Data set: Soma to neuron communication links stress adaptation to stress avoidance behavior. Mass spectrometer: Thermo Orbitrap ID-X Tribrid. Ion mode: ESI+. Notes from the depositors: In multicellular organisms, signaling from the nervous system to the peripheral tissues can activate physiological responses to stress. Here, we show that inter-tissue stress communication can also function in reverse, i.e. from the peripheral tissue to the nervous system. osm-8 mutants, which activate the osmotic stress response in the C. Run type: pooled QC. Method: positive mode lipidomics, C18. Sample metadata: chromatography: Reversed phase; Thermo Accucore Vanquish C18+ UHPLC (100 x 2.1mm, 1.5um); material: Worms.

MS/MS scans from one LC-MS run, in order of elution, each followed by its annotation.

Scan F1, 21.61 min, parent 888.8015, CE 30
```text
603.5341|1000 <C39H71O4+>
589.5193|506 <C38H69O4+>
95.0854|146 <C7H11+>
135.1167|121 <C10H15+>
109.1010|114 <C8H13+>
604.5368|113
575.5015|106 <C37H67O4+>
97.1010|79 <C7H13+>
121.1007|79 <C9H13+>
617.5480|69 <C40H73O4+>
```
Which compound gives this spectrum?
C56H102O6, [M+NH4]+: TG 53:3 or an isomer (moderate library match).

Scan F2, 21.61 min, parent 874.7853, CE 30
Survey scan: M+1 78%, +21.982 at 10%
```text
589.5193|1000 <C38H69O4+>
575.5046|444
95.0856|237 <C7H11+>
121.1012|168 <C9H13+>
592.5771|162
109.1013|141 <C8H13+>
591.5644|104
135.1168|100 <C10H15+>
111.1166|98 <C8H15+>
603.5377|92
```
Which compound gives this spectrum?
Lipid: TG 52:3 (C55H100O6, [M+NH4]+). Sum composition; the individual chains are not resolved.

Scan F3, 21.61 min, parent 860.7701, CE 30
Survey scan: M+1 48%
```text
575.5045|1000
95.0855|156 <C7H11+>
575.6090|131
135.1165|130 <C10H15+>
576.5048|127
121.1015|118 <C9H13+>
589.5226|91
97.1012|82 <C7H13+>
109.1010|81 <C8H13+>
123.1168|75 <C9H15+>
```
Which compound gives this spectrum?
[M+NH4]+ of TG 51:3, C54H98O6 (rule-based lipid annotation).

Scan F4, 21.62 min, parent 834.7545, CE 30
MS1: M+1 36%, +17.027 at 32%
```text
549.4866|1000 <C35H65O4+>
575.5056|466
95.0850|271 <C7H11+>
227.2784|232
540.8929|213
317.2168|180
446.7227|174
```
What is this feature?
Level 3: TG 49:2 | C52H96O6 | [M+NH4]+.

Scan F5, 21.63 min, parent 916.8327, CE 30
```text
617.5585|1000
603.5421|806
97.1009|499 <C7H13+>
111.1165|297 <C8H15+>
109.1010|241 <C8H13+>
631.5670|238
591.5707|148 <C39H75O3+>
135.1167|129 <C10H15+>
149.1327|123 <C11H17+>
618.5696|121
```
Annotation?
Ion formula C58H110NO6+; adduct and structure open. Estimated probability 0.99.

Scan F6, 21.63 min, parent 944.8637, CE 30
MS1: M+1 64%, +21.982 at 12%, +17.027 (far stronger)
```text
631.5670|1000
109.1010|202 <C8H13+>
617.5533|187
645.5828|129
121.1010|112 <C9H13+>
603.5369|109
632.5865|99
123.1173|97 <C9H15+>
921.3997|97
532.0840|90
```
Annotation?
Lipid: TG 57:3 (C60H110O6, [M+NH4]+).

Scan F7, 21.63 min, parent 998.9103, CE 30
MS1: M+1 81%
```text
675.6296|1000
685.6151|974
641.5515|754
109.1013|409 <C8H13+>
121.1013|367 <C9H13+>
289.2542|307
703.6620|253
135.1172|233 <C10H15+>
123.1169|232 <C9H15+>
613.5233|214
```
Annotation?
triacylglycerol; TG 61:4; C64H116O6; [M+NH4]+.

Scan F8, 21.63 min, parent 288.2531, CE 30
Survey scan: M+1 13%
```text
106.0860|1000 <C4H12NO2+ (C12H22O lost)>
88.0754|527 <C4H10NO+>
227.2013|270
288.2545|177 <C16H34NO3+ precursor>
146.9786|64
```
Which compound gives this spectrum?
[M+H]+ of C16H33NO3: Lauryl diethanolamide, CCCCCCCCCCCC(=O)N(CCO)CCO, or an isomer much like it. Estimated probability 0.99.
Possible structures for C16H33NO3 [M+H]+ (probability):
  Lauryl diethanolamide, CCCCCCCCCCCC(=O)N(CCO)CCO 0.16
  not listed 0.84

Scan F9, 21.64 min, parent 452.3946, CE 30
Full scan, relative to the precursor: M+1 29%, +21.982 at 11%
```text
133.0860|1000
89.0596|929
239.1487|669 <C10H23O6+>
88.1112|336
419.7503|307
138.8338|290
```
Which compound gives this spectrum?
Ion formula C24H54NO6+; adduct and structure open. Estimated probability 0.99.

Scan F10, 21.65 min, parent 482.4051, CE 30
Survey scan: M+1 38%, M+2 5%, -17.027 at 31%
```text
89.0596|1000
133.0856|883
283.1751|537 <C12H27O7+ (C13H29N lost)>
177.1126|351
195.1235|110
377.2268|110
455.2032|84
424.3304|81
256.0486|81
286.2047|81
```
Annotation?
Likely formula C25H52O7 ([M+NH4]+, ion C25H56NO7+). Estimated probability 0.91.
Possible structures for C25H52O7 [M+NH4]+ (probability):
  CCCCCCCCCCCCCOCCOCCOCCOCCOCCOCCO 0.28
  CCCCCCCCCCCC(C)OCCOCCOCCOCCOCCOCCO (in silico) 0.06
  not listed 0.66

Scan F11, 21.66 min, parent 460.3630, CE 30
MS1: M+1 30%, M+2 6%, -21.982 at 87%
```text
159.0651|1000 <C7H11O4+>
383.3153|862 <C23H43O4+ (C2H7NO2 lost)>
119.0854|369 <C9H11+>
102.1283|217
95.0019|195
144.8904|180
```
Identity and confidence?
Ion formula C25H50NO6+; adduct and structure open. Likely class: Glycerolipids. Estimated probability 0.99.

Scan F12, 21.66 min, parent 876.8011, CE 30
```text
591.5337|1000 <C38H71O4+>
577.5193|564 <C37H69O4+>
589.5196|243 <C38H69O4+>
95.0854|238 <C7H11+>
563.5064|221
603.5386|213
97.1011|176 <C7H13+>
109.1012|160 <C8H13+>
575.5054|155
121.1009|133 <C9H13+>
```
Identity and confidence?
Likely formula C55H102O6 ([M+NH4]+, ion C55H106NO6+). Estimated probability 0.99.

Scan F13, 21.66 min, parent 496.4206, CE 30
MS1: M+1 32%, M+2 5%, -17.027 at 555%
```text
89.0595|1000
133.0857|816
283.1756|462 <C12H27O7+>
177.1121|184
311.8530|125
142.0438|114
```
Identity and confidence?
Likely formula C26H54O7 ([M+NH4]+, ion C26H58NO7+). Estimated probability 0.91.
Possible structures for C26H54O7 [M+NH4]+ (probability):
  3,6,9,12,15,18-Hexaoxadotriacontan-1-ol, CCCCCCCCCCCCCCOCCOCCOCCOCCOCCOCCO 0.30
  CCCCCCCCCCCCC(C)OCCOCCOCCOCCOCCOCCO (in silico) 0.07
  not listed 0.63

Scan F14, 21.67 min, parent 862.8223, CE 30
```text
577.5187|1000 <C37H69O4+>
563.5020|567 <C36H67O4+>
575.5060|422
95.0853|377 <C7H11+>
603.5330|333
121.1010|275 <C9H13+>
109.1010|275 <C8H13+>
549.4849|269
97.1010|230 <C7H13+>
589.5234|187
```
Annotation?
Best ion formula, uncertain: C55H108NO5+.

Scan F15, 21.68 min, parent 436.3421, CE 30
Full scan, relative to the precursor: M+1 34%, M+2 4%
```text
149.0232|1000 <C8H5O3+>
167.0338|214 <C8H7O4+>
71.0857|128 <C5H11+>
78.0431|124
88.1120|124
157.1052|115
184.9532|112
90.9981|111
```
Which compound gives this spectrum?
Likely formula C26H42O4 ([M+NH4]+, ion C26H46NO4+). Estimated probability 0.90.
Possible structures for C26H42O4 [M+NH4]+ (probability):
  Dinonyl phthalate, CCCCCCCCCOC(=O)c1ccccc1C(=O)OCCCCCCCCC 0.11
  Octyl decyl phthalate, CCCCCCCCCCOC(=O)c1ccccc1C(=O)OCCCCCCCC 0.05
  1-O-heptyl 2-O-undecyl benzene-1,2-dicarboxylate, CCCCCCCCCCCOC(=O)c1ccccc1C(=O)OCCCCCCC 0.04
  bis(2-ethylheptyl) benzene-1,2-dicarboxylate, CCCCCC(CC)COC(=O)c1ccccc1C(=O)OCC(CC)CCCCC 0.03
  not listed 0.77

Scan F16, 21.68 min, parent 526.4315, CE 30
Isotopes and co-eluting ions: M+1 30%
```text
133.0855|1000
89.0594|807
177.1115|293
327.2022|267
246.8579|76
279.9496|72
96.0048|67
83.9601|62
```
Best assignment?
Likely formula C27H56O8 ([M+NH4]+, ion C27H60NO8+). Estimated probability 0.97.
Possible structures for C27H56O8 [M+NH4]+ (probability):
  CCCCCCCCCCCCCOCCOCCOCCOCCOCCOCCOCCO 0.19
  CCCCCCCCCCCC(C)OCCOCCOCCOCCOCCOCCOCCO (in silico) 0.10
  not listed 0.71

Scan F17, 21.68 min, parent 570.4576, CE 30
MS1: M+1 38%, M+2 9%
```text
133.0857|1000 <C6H13O3+>
89.0596|892 <C4H9O2+>
177.1127|243 <C8H17O4+>
371.2285|189
243.9288|72
92.0815|71
102.1272|70
87.0439|69 <C4H7O2+>
315.2251|66
```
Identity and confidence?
Likely formula C29H60O9 ([M+NH4]+, ion C29H64NO9+). Estimated probability 0.95.
Possible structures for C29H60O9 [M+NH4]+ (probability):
  CCCCCCCCCCCC(C)OCCOCCOCCOCCOCCOCCOCCOCCO 0.26
  CCCCCCCCCCCCCOCCOCCOCCOCCOCCOCCOCCOCCO 0.14
  CCCCCCCCCCC(CC)OCCOCCOCCOCCOCCOCCOCCOCCO (in silico) 0.04
  CCCCCCC(CCCCCC)OCCOCCOCCOCCOCCOCCOCCOCCO (in silico) 0.03
  not listed 0.53

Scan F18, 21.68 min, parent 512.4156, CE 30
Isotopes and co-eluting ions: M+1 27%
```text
133.0856|1000 <C6H13O3+>
89.0595|848 <C4H9O2+>
327.2019|316
177.1119|225 <C8H17O4+>
256.2639|181 <C16H34NO+>
176.9591|132
79.9045|123
339.1508|107
148.1147|89
```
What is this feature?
Likely formula C26H54O8 ([M+NH4]+, ion C26H58NO8+). Likely class: Organooxygen compounds. Estimated probability 0.94.
Possible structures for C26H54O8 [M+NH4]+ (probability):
  Dodecylheptaglycol, CCCCCCCCCCCCOCCOCCOCCOCCOCCOCCOCCO 0.30
  CCCCCCCCCCC(C)OCCOCCOCCOCCOCCOCCOCCO (in silico) 0.05
  not listed 0.65

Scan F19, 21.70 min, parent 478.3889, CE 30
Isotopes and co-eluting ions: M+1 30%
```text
88.1119|1000 <C5H14N+>
```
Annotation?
Ion formula C29H52NO4+; adduct and structure open. Likely class: Steroids and steroid derivatives. Estimated probability 0.92.

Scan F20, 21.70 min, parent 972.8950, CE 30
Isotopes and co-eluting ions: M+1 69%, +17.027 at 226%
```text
659.5964|1000 <C43H79O4+>
631.5632|351 <C41H75O4+>
615.5358|291
675.6286|239 <C44H83O4+>
660.6027|182
109.1012|169 <C8H13+>
687.6240|117
123.1171|113 <C9H15+>
149.1327|93 <C11H17+>
279.2676|90 <C19H35O+>
```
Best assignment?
triacylglycerol; TG 59:3; C62H114O6; [M+NH4]+. Only the total of carbons and double bonds is known.

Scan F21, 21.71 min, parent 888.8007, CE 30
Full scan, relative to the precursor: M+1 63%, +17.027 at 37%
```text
603.5330|1000 <C39H71O4+>
589.5209|542
575.5034|344 <C37H67O4+>
95.0856|302 <C7H11+>
109.1012|226 <C8H13+>
121.1012|191 <C9H13+>
97.1012|169 <C7H13+>
149.1333|134
135.1168|128 <C10H15+>
604.5347|103
```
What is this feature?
[M+NH4]+ of TG 53:3, C56H102O6 (rule-based lipid annotation). Only the total of carbons and double bonds is known.

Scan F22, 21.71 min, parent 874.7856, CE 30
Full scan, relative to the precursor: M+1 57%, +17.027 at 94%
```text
589.5200|1000
575.5045|544
135.1169|180 <C10H15+>
95.0856|169 <C7H11+>
149.1333|139
121.1011|132 <C9H13+>
109.1013|119 <C8H13+>
97.1011|115 <C7H13+>
577.5264|97
561.4847|95
```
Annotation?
triacylglycerol; TG 52:3; C55H100O6; [M+NH4]+.

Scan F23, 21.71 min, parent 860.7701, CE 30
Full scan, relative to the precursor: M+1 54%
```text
575.5042|1000
109.1012|144 <C8H13+>
107.0858|99 <C8H11+>
173.9772|89
95.0853|86 <C7H11+>
786.4863|82
233.2279|81
173.2016|79
799.5203|79
```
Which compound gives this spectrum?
Lipid: TG 51:3 (C54H98O6, [M+NH4]+). Only the total of carbons and double bonds is known.

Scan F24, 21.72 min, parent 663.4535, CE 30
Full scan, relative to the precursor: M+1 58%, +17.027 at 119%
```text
495.2652|1000 <C30H40O4P+ (C12H24 lost)>
551.3271|616 <C34H48O4P+ (C8H16 lost)>
607.3842|252
439.2046|247
496.2712|95
552.3346|62
383.1382|48
```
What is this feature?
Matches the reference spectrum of Tris(2,4-di-tert-butylphenyl)phosphate. Formula C42H63O4P, ion [M+H]+, structure c1(C(C)(C)C)ccc(OP(=O)(Oc2ccc(C(C)(C)C)cc2C(C)(C)C)Oc2ccc(C(C)(C)C)cc2C(C)(C)C)c(C(C)(C)C)c1.

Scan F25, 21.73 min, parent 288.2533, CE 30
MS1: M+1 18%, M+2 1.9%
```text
106.0861|1000 <C4H12NO2+ (C12H22O lost)>
88.0755|573 <C4H10NO+>
227.2006|253 <C14H27O2+ (C2H7NO lost)>
288.2552|141 <C16H34NO3+ precursor>
70.0647|70 <C4H8N+>
251.2810|56
```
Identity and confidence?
[M+H]+ of C16H33NO3: Lauryl diethanolamide, CCCCCCCCCCCC(=O)N(CCO)CCO, or an isomer much like it. Estimated probability 0.99.
Possible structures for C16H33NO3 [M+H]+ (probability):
  Lauryl diethanolamide, CCCCCCCCCCCC(=O)N(CCO)CCO 0.16
  not listed 0.84

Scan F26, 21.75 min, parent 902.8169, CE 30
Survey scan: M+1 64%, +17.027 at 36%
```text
603.5342|1000 <C39H71O4+>
617.5497|974 <C40H73O4+>
589.5185|686 <C38H69O4+>
95.0853|328 <C7H11+>
109.1009|207 <C8H13+>
135.1166|189 <C10H15+>
97.1010|188 <C7H13+>
121.1009|176 <C9H13+>
265.2524|144 <C18H33O+>
149.1324|115 <C11H17+>
```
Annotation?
Lipid: TG 54:3 (C57H104O6, [M+NH4]+).

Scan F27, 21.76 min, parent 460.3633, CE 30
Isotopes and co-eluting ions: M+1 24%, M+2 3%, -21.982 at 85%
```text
159.0650|1000 <C7H11O4+>
383.3164|482
119.0852|436 <C9H11+>
88.1119|233
107.9370|139
```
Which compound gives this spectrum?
Ion formula C25H50NO6+; adduct and structure open. Estimated probability 0.98.

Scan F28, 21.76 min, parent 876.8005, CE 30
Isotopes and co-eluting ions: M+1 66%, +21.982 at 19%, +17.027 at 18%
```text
591.5347|1000 <C38H71O4+>
577.5174|972 <C37H69O4+>
563.4991|567
589.5193|559 <C38H69O4+>
590.5263|283 <C38H70O4+•>
617.5480|273 <C40H73O4+>
109.1001|217 <C8H13+>
603.5375|196
95.0857|156 <C7H11+>
123.1170|149 <C9H15+>
```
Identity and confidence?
Level 3: TG 52:2 | C55H102O6 | [M+NH4]+.

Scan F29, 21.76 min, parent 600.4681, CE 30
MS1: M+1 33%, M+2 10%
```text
133.0858|1000 <C6H13O3+>
89.0596|950 <C4H9O2+>
415.2534|145 <C18H39O10+ (C12H27N lost)>
408.7272|126
```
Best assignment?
[M+NH4]+ of C30H62O10: Polidocanol, CCCCCCCCCCCCOCCOCCOCCOCCOCCOCCOCCOCCOCCO, or an isomer much like it. Estimated probability 0.96.
Possible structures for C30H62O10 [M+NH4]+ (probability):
  Polidocanol, CCCCCCCCCCCCOCCOCCOCCOCCOCCOCCOCCOCCOCCO 0.42
  not listed 0.58

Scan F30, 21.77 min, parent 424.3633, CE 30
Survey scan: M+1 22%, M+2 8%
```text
89.0598|1000
88.1123|917
133.0859|872
239.1484|793 <C10H23O6+ (C12H27N lost)>
126.9292|338
```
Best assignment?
Ion formula C22H50NO6+; adduct and structure open. Estimated probability 0.90.

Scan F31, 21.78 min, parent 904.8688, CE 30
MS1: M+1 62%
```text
605.5850|1000 <C40H77O3+>
591.5689|617 <C39H75O3+>
617.5493|512
619.5700|199
95.0854|191 <C7H11+>
97.1010|182 <C7H13+>
109.1010|175 <C8H13+>
603.5363|145
135.1167|99 <C10H15+>
111.1166|94 <C8H15+>
```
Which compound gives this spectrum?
Best ion formula, uncertain: C58H114NO5+.

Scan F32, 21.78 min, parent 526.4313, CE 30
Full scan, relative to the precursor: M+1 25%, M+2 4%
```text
133.0856|1000
89.0595|934
327.2003|300 <C14H31O8+ (C13H29N lost)>
177.1120|205
87.0440|75 <C4H7O2+>
91.9522|72
```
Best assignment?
Likely formula C27H56O8 ([M+NH4]+, ion C27H60NO8+). Estimated probability 0.99.
Possible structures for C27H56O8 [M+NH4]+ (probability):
  CCCCCCCCCCCCCOCCOCCOCCOCCOCCOCCOCCO 0.19
  CCCCCCCCCCCC(C)OCCOCCOCCOCCOCCOCCOCCO (in silico) 0.10
  not listed 0.71

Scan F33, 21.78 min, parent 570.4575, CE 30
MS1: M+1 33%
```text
89.0595|1000 <C4H9O2+>
133.0858|949 <C6H13O3+>
177.1119|281 <C8H17O4+>
371.2278|164 <C16H35O9+ (C13H29N lost)>
126.8623|70
```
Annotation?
Likely formula C29H60O9 ([M+NH4]+, ion C29H64NO9+). Likely class: Organooxygen compounds. Estimated probability 0.95.
Possible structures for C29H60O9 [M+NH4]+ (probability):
  CCCCCCCCCCCC(C)OCCOCCOCCOCCOCCOCCOCCOCCO 0.26
  CCCCCCCCCCCCCOCCOCCOCCOCCOCCOCCOCCOCCO 0.14
  CCCCCCCCCCC(CC)OCCOCCOCCOCCOCCOCCOCCOCCO (in silico) 0.04
  CCCCCCC(CCCCCC)OCCOCCOCCOCCOCCOCCOCCOCCO (in silico) 0.03
  not listed 0.53

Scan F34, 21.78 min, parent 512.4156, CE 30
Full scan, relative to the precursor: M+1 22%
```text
133.0856|1000 <C6H13O3+>
89.0596|880 <C4H9O2+>
327.2013|397 <C14H31O8+ (C12H27N lost)>
177.1116|216 <C8H17O4+>
88.1119|163
256.2632|138 <C16H34NO+>
88.8844|126
62.8951|125
237.9733|116
101.0140|110
```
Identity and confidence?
Likely formula C26H54O8 ([M+NH4]+, ion C26H58NO8+). Likely class: Organooxygen compounds. Estimated probability 0.94.
Possible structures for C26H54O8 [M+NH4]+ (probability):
  Dodecylheptaglycol, CCCCCCCCCCCCOCCOCCOCCOCCOCCOCCOCCO 0.30
  CCCCCCCCCCC(C)OCCOCCOCCOCCOCCOCCOCCO (in silico) 0.05
  not listed 0.65

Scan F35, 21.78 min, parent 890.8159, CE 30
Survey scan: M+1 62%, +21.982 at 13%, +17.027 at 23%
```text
605.5463|1000
591.5332|997 <C38H71O4+>
577.5187|822 <C37H69O4+>
603.5353|740 <C39H71O4+>
109.1013|524 <C8H13+>
95.0854|490 <C7H11+>
604.5388|300
97.1013|280 <C7H13+>
589.5171|236 <C38H69O4+>
111.1170|211 <C8H15+>
```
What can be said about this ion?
triacylglycerol; TG 53:2; C56H104O6; [M+NH4]+. Only the total of carbons and double bonds is known.

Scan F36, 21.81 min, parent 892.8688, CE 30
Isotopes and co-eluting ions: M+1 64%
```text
593.5870|1000 <C39H77O3+>
591.5707|611 <C39H75O3+>
605.5511|546
95.0855|169 <C7H11+>
97.1010|133 <C7H13+>
594.5878|104
109.1014|98 <C8H13+>
579.5762|96
265.2527|89 <C18H33O+>
113.1325|85 <C8H17+>
```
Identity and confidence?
Best ion formula, uncertain: C57H114NO5+.

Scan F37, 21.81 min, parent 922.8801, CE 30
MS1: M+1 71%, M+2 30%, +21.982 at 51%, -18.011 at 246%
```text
621.5817|1000 <C40H77O4+>
635.5952|680 <C41H79O4+>
649.6108|538 <C42H81O4+>
565.5140|400
593.5530|381
622.5982|211
97.1014|191 <C7H13+>
288.9255|153
```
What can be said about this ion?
Best ion formula, uncertain: C58H116NO6+.

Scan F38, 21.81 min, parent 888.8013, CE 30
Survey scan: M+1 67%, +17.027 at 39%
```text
603.5322|1000 <C39H71O4+>
589.5162|672 <C38H69O4+>
575.5049|435
95.0855|232 <C7H11+>
135.1170|196 <C10H15+>
109.1013|176 <C8H13+>
121.1011|148 <C9H13+>
97.1009|109 <C7H13+>
265.2530|102 <C18H33O+>
233.2240|100
```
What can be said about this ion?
Level 3: TG 53:3 | C56H102O6 | [M+NH4]+. Sum composition; the individual chains are not resolved.
